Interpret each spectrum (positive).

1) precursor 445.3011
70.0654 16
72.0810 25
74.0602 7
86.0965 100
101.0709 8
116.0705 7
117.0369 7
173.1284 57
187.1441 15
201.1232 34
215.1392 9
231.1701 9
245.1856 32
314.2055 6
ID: C21H41N4O6+; most likely C21H40N4O6 as [M+H]+. No structure assigned. Retention time: 154 s.

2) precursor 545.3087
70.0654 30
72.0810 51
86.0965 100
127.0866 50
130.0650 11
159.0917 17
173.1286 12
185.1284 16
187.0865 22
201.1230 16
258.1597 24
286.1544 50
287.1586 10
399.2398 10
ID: Fragments: 286.1544 C16H20N3O2+, 127.0866 C6H11N2O+, 86.0965 C5H12N+, 72.0810 C4H10N+. C27H41N6O6+; most likely C27H40N6O6 as [M+H]+. No structure assigned. Class: Polypeptides. Retention time: 155 s.

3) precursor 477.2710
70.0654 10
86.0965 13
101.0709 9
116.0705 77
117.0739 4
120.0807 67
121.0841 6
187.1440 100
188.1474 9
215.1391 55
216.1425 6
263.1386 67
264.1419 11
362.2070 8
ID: Fragment formulas: 187.1440 C9H19N2O2+, 116.0705 C5H10NO2+. C24H37N4O6+; most likely C24H36N4O6 as [M+H]+. No structure assigned. Retention time: 156 s.
Ranked candidates for C24H36N4O6 [M+H]+: CCC(C)C(NC(=O)C(N)C(C)O)C(=O)NC(Cc1ccccc1)C(=O)N1CCCC1C(=O)O (in silico) (13%); CC(C)CC(NC(=O)C(N)C(C)O)C(=O)NC(Cc1ccccc1)C(=O)N1CCCC1C(=O)O (in silico) (8%); not listed (79%)

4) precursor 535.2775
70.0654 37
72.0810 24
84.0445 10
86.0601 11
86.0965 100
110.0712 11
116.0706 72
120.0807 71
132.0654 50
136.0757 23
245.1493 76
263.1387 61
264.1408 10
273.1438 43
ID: Composition C26H39N4O8+; not identified further. Retention time: 159 s.

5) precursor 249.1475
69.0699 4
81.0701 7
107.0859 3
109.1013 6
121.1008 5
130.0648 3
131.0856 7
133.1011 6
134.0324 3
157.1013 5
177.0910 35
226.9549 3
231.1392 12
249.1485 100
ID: Composition C15H21O3+; not identified further. Retention time: 160 s.

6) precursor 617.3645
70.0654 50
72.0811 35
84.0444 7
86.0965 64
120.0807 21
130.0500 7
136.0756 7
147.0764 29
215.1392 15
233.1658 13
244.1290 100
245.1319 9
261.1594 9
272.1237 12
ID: Peaks explained: 244.1290 C10H18N3O4+, 215.1392 C10H19N2O3+, 147.0764 C5H11N2O3+, 86.0965 C5H12N+, 72.0811 C4H10N+, 70.0654 C4H8N+. C31H49N6O7+; most likely C31H48N6O7 as [M+H]+. No structure assigned. Retention time: 161 s.

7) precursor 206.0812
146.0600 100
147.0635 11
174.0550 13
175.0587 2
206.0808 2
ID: Main product ions: 174.0550 C10H8NO2+, 146.0600 C9H8NO+. C11H12NO3+; most likely C11H11NO3 as [M+H]+. No structure assigned. Retention time: 163 s.
Ranked candidates for C11H11NO3 [M+H]+: Methyl oxindole-3-acetate, COC(=O)CC1C(=O)Nc2ccccc21 (40%); not listed (60%)

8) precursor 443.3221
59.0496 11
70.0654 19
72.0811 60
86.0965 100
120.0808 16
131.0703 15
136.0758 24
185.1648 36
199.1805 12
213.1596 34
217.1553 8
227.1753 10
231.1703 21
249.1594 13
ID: C22H43N4O5+; most likely C22H42N4O5 as [M+H]+. No structure assigned. Class: Polypeptides. Retention time: 164 s.

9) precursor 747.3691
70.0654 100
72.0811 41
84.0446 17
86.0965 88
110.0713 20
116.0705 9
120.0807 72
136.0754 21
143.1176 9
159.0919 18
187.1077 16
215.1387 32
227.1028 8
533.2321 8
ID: Peaks explained: 86.0965 C5H12N+, 72.0811 C4H10N+, 70.0654 C4H8N+. Formula C33H54N4O15 ([M+H]+), rings plus double bonds: 9. No structure assigned. Retention time: 165 s.

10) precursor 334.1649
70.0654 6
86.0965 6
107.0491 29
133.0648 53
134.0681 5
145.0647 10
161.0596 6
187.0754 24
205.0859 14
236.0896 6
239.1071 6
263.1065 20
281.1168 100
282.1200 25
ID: C18H24NO5+; most likely C18H20O5 as [M+NH4]+. No structure assigned. Retention time: 166 s.

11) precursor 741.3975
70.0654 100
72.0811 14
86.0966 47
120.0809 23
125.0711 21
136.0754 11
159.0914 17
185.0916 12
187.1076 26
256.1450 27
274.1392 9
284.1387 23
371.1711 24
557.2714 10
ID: C36H53N8O9+; most likely C36H52N8O9 as [M+H]+. No structure assigned. Class: Polypeptides. Retention time: 167 s.

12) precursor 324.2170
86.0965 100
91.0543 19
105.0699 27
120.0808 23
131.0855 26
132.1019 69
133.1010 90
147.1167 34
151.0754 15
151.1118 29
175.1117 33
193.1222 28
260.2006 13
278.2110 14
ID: [M+H]+ of C18H29NO4: JA-L-Ile, CCC=CCC1C(=O)CCC1CC(=O)NC(C(=O)O)C(C)CC, or an isomer much like it. Class: Carboxylic acids and derivatives. Retention time: 169 s.
Ranked candidates for C18H29NO4 [M+H]+: JA-L-Ile, CCC=CCC1C(=O)CCC1CC(=O)NC(C(=O)O)C(C)CC (91%); CCC=CCC1C(=O)CCC1CC(=O)NC(CC(C)C)C(=O)O (3%); not listed (6%)

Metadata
Source: Mus musculus
Instrument: Q Exactive
Run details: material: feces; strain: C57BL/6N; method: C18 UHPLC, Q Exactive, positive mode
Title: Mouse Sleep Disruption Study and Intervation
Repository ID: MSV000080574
